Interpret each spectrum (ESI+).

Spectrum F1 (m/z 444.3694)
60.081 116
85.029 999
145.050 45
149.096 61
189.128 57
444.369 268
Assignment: [M+H]+ of CAR 18:0;O, C25H49NO5 (rule-based lipid annotation). It comes off at 5.3 min.
Peak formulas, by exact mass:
60.081 C3H10N+
85.029 C4H5O2+
145.050 C6H9O4+
149.096 C10H13O+
189.128 C13H17O+
444.369 C25H50NO5+ precursor

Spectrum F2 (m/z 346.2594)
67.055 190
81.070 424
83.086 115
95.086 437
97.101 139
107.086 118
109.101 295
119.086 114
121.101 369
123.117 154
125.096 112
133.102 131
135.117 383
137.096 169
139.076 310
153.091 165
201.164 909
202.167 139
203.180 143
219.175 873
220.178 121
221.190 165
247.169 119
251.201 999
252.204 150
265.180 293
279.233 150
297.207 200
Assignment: Ion C18H36NO5+, likely [M+NH4]+ of C18H32O5; structure open. (p = 0.97). It comes off at 5.3 min.
Peak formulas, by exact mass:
67.055 C5H7+
81.070 C6H9+
83.086 C6H11+
95.086 C7H11+
97.101 C7H13+
107.086 C8H11+
109.101 C8H13+
119.086 C9H11+
123.117 C9H15+
125.096 C8H13O+
133.102 C10H13+
135.117 C10H15+
137.096 C9H13O+
139.076 C8H11O2+
153.091 C9H13O2+
201.164 C15H21+
203.180 C15H23+
219.175 C15H23O+
221.190 C15H25O+
247.169 C16H23O2+ (loss of C2H13NO3)
251.201 C16H27O2+ (loss of C2H9NO3)
265.180 C16H25O3+ (loss of C2H11NO2)
297.207 C17H29O4+ (loss of CH7NO)

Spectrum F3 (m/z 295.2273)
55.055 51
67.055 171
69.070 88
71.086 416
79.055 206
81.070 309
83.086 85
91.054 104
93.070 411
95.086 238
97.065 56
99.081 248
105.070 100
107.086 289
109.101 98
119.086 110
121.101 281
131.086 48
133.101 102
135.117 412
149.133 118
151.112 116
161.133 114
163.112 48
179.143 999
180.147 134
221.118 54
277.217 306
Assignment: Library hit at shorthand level: FA 18:3;O | C18H30O3 | [M+H]+. (fatty acid). It comes off at 5.4 min.
Peak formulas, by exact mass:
55.055 C4H7+
67.055 C5H7+
69.070 C5H9+
71.086 C5H11+
79.055 C6H7+
81.070 C6H9+
83.086 C6H11+
91.054 C7H7+
93.070 C7H9+
95.086 C7H11+
97.065 C6H9O+
99.081 C6H11O+
105.070 C8H9+
107.086 C8H11+
109.101 C8H13+
119.086 C9H11+
131.086 C10H11+
133.101 C10H13+
135.117 C10H15+
149.133 C11H17+
151.112 C10H15O+
161.133 C12H17+
163.112 C11H15O+
179.143 C12H19O+
277.217 C18H29O2+ (loss of H2O)

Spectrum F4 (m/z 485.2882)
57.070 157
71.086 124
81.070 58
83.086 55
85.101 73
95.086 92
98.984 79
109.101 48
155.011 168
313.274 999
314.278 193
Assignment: [M+H]+ of C22H45O9P. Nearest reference: LPG 16:0; the fit is partial. It comes off at 5.3 min.
Peak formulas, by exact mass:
109.101 C8H13+
155.011 C3H8O5P+
313.274 C19H37O3+

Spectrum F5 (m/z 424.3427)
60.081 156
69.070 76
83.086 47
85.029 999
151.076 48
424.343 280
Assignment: Ion formula C25H46NO4+; adduct and structure open. Class: Fatty Acyls. (p = 1.00). It comes off at 5.2 min.
Peak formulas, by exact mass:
60.081 C3H10N+
69.070 C5H9+
83.086 C6H11+
85.029 C4H5O2+
151.076 C9H11O2+
424.343 C25H46NO4+ precursor

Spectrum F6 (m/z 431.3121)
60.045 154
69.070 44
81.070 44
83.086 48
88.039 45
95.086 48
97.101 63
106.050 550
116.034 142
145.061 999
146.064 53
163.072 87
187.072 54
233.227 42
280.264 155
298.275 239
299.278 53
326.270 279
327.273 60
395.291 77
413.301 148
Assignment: Ion C22H43N2O6+, likely [M+H]+ of C22H42N2O6; structure open. (p = 0.98). It comes off at 5.2 min.
Peak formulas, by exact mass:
60.045 C2H6NO+
69.070 C5H9+
81.070 C6H9+
83.086 C6H11+
88.039 C3H6NO2+
95.086 C7H11+
97.101 C7H13+
106.050 C3H8NO3+
116.034 C4H6NO3+
145.061 C5H9N2O3+
163.072 C5H11N2O4+
187.072 C7H11N2O4+
233.227 C17H29+
280.264 C18H34NO+
298.275 C18H36NO2+
326.270 C19H36NO3+
395.291 C22H39N2O4+ (loss of 2 H2O)
413.301 C22H41N2O5+ (loss of H2O)
Structure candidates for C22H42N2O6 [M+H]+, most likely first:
N-3-hydroxy-13-methyl-hexadecanoyl glycyl-serine, CC(C)CCCCCCCCCCCC(O)CC(=O)NCC(=O)NC(CO)C(=O)O: 0.30
CCCCCCCCCCCCCCC(O)CC(=O)NCC(=O)NC(CO)C(=O)O (in silico): 0.03
CCCC(C)CCCCCCCCCC(O)CC(=O)NCC(=O)NC(CO)C(=O)O: 0.03
other: 0.64

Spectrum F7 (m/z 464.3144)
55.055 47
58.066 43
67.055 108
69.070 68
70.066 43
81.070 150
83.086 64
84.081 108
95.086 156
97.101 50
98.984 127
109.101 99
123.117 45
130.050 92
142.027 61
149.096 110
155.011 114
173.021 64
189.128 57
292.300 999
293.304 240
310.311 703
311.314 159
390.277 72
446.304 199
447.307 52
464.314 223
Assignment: Ion C23H47NO6P+, likely [M+H]+ of C23H46NO6P; structure open. Class: Glycerophospholipids. (p = 0.96). It comes off at 5.4 min.
Peak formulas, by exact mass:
55.055 C4H7+
58.066 C3H8N+
67.055 C5H7+
69.070 C5H9+
70.066 C4H8N+
81.070 C6H9+
83.086 C6H11+
84.081 C5H10N+
95.086 C7H11+
97.101 C7H13+
98.984 H4O4P+
109.101 C8H13+
123.117 C9H15+
130.050 C5H8NO3+
142.027 C2H9NO4P+
149.096 C10H13O+
155.011 C3H8O5P+
173.021 C3H10O6P+
189.128 C13H17O+
292.300 C20H38N+
310.311 C20H40NO+
390.277 C20H41NO4P+ (loss of C3H6O2)
446.304 C23H45NO5P+ (loss of H2O)
464.314 C23H47NO6P+ precursor
Structure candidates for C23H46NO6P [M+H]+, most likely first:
CCCCCC=CCC=CCCCCCCCCNCCOP(=O)(O)OCC(O)CO (in silico): 0.13
other: 0.87

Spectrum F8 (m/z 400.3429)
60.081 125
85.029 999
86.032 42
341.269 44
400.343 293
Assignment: Ion formula C23H46NO4+; adduct and structure open. Class: Fatty Acyls. (p = 1.00). It comes off at 5.4 min.
Peak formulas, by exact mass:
60.081 C3H10N+
85.029 C4H5O2+
341.269 C20H37O4+ (loss of C3H9N)
400.343 C23H46NO4+ precursor

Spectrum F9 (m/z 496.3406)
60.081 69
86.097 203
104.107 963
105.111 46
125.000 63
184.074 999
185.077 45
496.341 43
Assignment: Lipid: LPC 16:0 (C24H50NO7P, [M+H]+). The spectrum gives chain length, not branching or attachment site. It comes off at 5.2 min.
Peak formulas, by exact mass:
60.081 C3H10N+
86.097 C5H12N+
104.107 C5H14NO+
125.000 C2H6O4P+
184.074 C5H15NO4P+
496.341 C24H51NO7P+ precursor

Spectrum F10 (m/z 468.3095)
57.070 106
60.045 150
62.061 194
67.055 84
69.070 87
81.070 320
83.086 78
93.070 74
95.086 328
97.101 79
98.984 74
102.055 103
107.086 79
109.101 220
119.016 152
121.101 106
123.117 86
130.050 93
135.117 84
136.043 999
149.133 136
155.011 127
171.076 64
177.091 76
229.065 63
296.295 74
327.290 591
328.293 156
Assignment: [M+H]+ of LPE 17:0, C22H46NO7P (rule-based lipid annotation). It comes off at 5.3 min.
Peak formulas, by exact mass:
57.070 C4H9+
60.045 C2H6NO+
62.061 C2H8NO+
67.055 C5H7+
69.070 C5H9+
81.070 C6H9+
83.086 C6H11+
93.070 C7H9+
95.086 C7H11+
97.101 C7H13+
98.984 H4O4P+
102.055 C4H8NO2+
107.086 C8H11+
109.101 C8H13+
123.117 C9H15+
130.050 C5H8NO3+
135.117 C10H15+
149.133 C11H17+
155.011 C3H8O5P+
177.091 C11H13O2+
296.295 C19H38NO+
327.290 C20H39O3+

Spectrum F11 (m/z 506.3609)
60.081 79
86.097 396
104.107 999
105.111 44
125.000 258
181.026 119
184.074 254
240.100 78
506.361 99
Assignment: [M+H]+ of LPC O-18:2, C26H52NO6P. (p = 0.93). It comes off at 5.4 min.
Peak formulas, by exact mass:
60.081 C3H10N+
86.097 C5H12N+
104.107 C5H14NO+
125.000 C2H6O4P+
181.026 C5H10O5P+
184.074 C5H15NO4P+
240.100 C8H19NO5P+
506.361 C26H53NO6P+ precursor

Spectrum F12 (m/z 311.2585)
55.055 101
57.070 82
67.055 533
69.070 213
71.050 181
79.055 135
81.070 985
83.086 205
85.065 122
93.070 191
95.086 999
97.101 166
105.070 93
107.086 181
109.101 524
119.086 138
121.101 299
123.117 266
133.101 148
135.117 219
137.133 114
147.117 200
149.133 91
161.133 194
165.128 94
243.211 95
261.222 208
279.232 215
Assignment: Ion formula C19H35O3+; adduct and structure open. (p = 1.00). It comes off at 5.2 min.
Peak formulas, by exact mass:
55.055 C4H7+
57.070 C4H9+
67.055 C5H7+
69.070 C5H9+
71.050 C4H7O+
79.055 C6H7+
81.070 C6H9+
83.086 C6H11+
85.065 C5H9O+
93.070 C7H9+
95.086 C7H11+
97.101 C7H13+
105.070 C8H9+
107.086 C8H11+
109.101 C8H13+
119.086 C9H11+
123.117 C9H15+
133.101 C10H13+
135.117 C10H15+
137.133 C10H17+
147.117 C11H15+
149.133 C11H17+
161.133 C12H17+
165.128 C11H17O+
243.211 C18H27+ (loss of CH8O3)
261.222 C18H29O+ (loss of CH6O2)
279.232 C18H31O2+ (loss of CH4O)

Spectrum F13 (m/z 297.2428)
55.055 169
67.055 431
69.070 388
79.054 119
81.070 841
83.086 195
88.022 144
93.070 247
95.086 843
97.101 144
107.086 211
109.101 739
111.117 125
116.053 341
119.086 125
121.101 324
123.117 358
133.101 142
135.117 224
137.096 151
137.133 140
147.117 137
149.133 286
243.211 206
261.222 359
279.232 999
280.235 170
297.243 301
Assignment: Ion formula C18H33O3+; adduct and structure open. (p = 1.00). It comes off at 5.2 min.
Peak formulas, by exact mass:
55.055 C4H7+
67.055 C5H7+
69.070 C5H9+
79.054 C6H7+
81.070 C6H9+
83.086 C6H11+
93.070 C7H9+
95.086 C7H11+
97.101 C7H13+
107.086 C8H11+
109.101 C8H13+
111.117 C8H15+
119.086 C9H11+
123.117 C9H15+
133.101 C10H13+
135.117 C10H15+
137.096 C9H13O+
137.133 C10H17+
147.117 C11H15+
149.133 C11H17+
243.211 C18H27+ (loss of 3 H2O)
261.222 C18H29O+ (loss of 2 H2O)
279.232 C18H31O2+ (loss of H2O)
297.243 C18H33O3+ precursor

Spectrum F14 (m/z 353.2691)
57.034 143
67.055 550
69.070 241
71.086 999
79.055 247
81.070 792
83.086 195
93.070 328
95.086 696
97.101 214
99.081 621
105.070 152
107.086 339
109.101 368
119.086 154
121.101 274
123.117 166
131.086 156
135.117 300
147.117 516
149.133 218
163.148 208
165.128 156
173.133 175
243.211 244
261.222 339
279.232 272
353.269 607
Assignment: Ion formula C21H37O4+; adduct and structure open. (p = 1.00). It comes off at 5.2 min.
Peak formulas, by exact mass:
57.034 C3H5O+
67.055 C5H7+
69.070 C5H9+
71.086 C5H11+
79.055 C6H7+
81.070 C6H9+
83.086 C6H11+
93.070 C7H9+
95.086 C7H11+
97.101 C7H13+
99.081 C6H11O+
105.070 C8H9+
107.086 C8H11+
109.101 C8H13+
119.086 C9H11+
123.117 C9H15+
131.086 C10H11+
135.117 C10H15+
147.117 C11H15+
149.133 C11H17+
163.148 C12H19+
165.128 C11H17O+
173.133 C13H17+
243.211 C18H27+
261.222 C18H29O+ (loss of C3H8O3)
279.232 C18H31O2+ (loss of C3H6O2)
353.269 C21H37O4+ precursor

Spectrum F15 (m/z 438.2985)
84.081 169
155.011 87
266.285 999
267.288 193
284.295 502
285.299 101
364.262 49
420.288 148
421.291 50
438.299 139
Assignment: [M+H]+ of LPE O-16:1, C21H44NO6P; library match, given at the level the spectrum supports. It comes off at 5.2 min.
Peak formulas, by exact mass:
84.081 C5H10N+
155.011 C3H8O5P+
266.285 C18H36N+
284.295 C18H38NO+
364.262 C18H39NO4P+ (loss of C3H6O2)
420.288 C21H43NO5P+ (loss of H2O)
438.299 C21H45NO6P+ precursor

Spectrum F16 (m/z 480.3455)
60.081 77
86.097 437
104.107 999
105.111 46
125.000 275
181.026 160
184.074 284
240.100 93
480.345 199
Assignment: Ion formula C24H51NO6P+; adduct and structure open. Class: Glycerophospholipids. (p = 1.00). It comes off at 5.2 min.
Peak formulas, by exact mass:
60.081 C3H10N+
86.097 C5H12N+
104.107 C5H14NO+
125.000 C2H6O4P+
181.026 C5H10O5P+
184.074 C5H15NO4P+
240.100 C8H19NO5P+
480.345 C24H51NO6P+ precursor

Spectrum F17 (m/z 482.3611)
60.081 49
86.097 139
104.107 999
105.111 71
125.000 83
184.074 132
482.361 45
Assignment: C24H52NO6P, seen as [M+H]+: LPC O-16:0. It comes off at 5.2 min.
Peak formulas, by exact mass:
60.081 C3H10N+
86.097 C5H12N+
104.107 C5H14NO+
125.000 C2H6O4P+
184.074 C5H15NO4P+
482.361 C24H53NO6P+ precursor

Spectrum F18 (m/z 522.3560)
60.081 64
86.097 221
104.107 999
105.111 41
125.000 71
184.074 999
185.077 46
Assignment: Level 3: LPC 18:1 | C26H52NO7P | [M+H]+. It comes off at 5.3 min.
Peak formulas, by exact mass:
60.081 C3H10N+
86.097 C5H12N+
104.107 C5H14NO+
125.000 C2H6O4P+
184.074 C5H15NO4P+

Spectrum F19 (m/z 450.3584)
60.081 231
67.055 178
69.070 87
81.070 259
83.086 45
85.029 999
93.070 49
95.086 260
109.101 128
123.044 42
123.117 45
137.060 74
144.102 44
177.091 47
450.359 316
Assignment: Ion formula C27H48NO4+; adduct and structure open. Class: Fatty Acyls. (p = 1.00). It comes off at 5.4 min.
Peak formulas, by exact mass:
60.081 C3H10N+
67.055 C5H7+
69.070 C5H9+
81.070 C6H9+
83.086 C6H11+
85.029 C4H5O2+
93.070 C7H9+
95.086 C7H11+
109.101 C8H13+
123.044 C7H7O2+
123.117 C9H15+
137.060 C8H9O2+
144.102 C7H14NO2+
177.091 C11H13O2+
450.359 C27H48NO4+ precursor

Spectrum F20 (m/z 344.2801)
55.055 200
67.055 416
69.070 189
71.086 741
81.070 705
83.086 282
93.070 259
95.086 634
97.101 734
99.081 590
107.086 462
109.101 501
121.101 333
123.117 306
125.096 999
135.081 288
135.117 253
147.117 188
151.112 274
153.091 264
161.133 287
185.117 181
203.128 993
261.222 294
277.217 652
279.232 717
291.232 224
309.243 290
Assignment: Ion formula C19H38NO4+; adduct and structure open. (p = 0.97). It comes off at 5.2 min.
Peak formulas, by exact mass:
55.055 C4H7+
67.055 C5H7+
69.070 C5H9+
71.086 C5H11+
81.070 C6H9+
83.086 C6H11+
93.070 C7H9+
95.086 C7H11+
97.101 C7H13+
99.081 C6H11O+
107.086 C8H11+
109.101 C8H13+
123.117 C9H15+
125.096 C8H13O+
135.081 C9H11O+
135.117 C10H15+
147.117 C11H15+
151.112 C10H15O+
153.091 C9H13O2+
161.133 C12H17+
185.117 C10H17O3+
203.128 C10H19O4+
261.222 C18H29O+ (loss of CH9NO3)
277.217 C18H29O2+ (loss of CH9NO2)
279.232 C18H31O2+ (loss of CH7NO2)
291.232 C19H31O2+ (loss of 2 H2O + NH3)
309.243 C19H33O3+ (loss of H2O + NH3)

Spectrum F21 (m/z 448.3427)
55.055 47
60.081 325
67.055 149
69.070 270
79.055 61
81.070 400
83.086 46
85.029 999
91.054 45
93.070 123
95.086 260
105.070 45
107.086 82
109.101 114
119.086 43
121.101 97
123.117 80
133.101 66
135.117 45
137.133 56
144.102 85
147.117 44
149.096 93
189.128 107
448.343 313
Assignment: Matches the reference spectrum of CAR 20:4: C27H45NO4, ion [M+H]+. Belongs to acylcarnitine. It comes off at 5.2 min.
Peak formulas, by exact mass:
55.055 C4H7+
60.081 C3H10N+
67.055 C5H7+
69.070 C5H9+
79.055 C6H7+
81.070 C6H9+
83.086 C6H11+
85.029 C4H5O2+
91.054 C7H7+
93.070 C7H9+
95.086 C7H11+
105.070 C8H9+
107.086 C8H11+
109.101 C8H13+
119.086 C9H11+
123.117 C9H15+
133.101 C10H13+
135.117 C10H15+
144.102 C7H14NO2+
147.117 C11H15+
149.096 C10H13O+
448.343 C27H46NO4+ precursor

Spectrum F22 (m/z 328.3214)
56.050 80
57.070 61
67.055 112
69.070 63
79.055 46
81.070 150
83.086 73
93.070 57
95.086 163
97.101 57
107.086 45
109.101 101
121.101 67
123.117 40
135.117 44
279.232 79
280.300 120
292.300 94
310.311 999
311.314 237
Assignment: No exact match. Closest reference: SPB 17:1;O2 ([M+H]+ 286.2741), shifted by +42.0470 (+C3H6). So [M+H]+ of C20H41NO2. Treat the relationship as a lead only. It comes off at 5.2 min.
Peak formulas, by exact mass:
56.050 C3H6N+
57.070 C4H9+
67.055 C5H7+
69.070 C5H9+
79.055 C6H7+
81.070 C6H9+
83.086 C6H11+
93.070 C7H9+
95.086 C7H11+
97.101 C7H13+
107.086 C8H11+
109.101 C8H13+
123.117 C9H15+
135.117 C10H15+
280.300 C19H38N+ (loss of CH4O2)
292.300 C20H38N+ (loss of 2 H2O)
310.311 C20H40NO+ (loss of H2O)

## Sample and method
Organism: Mus musculus
Mass spectrometer: Q Exactive
Material: feces
Method: C18 positive mode DDA Q Exactive
Data set: Maternal Infant Mouse Antibiotics
Tags: antibiotics, milk
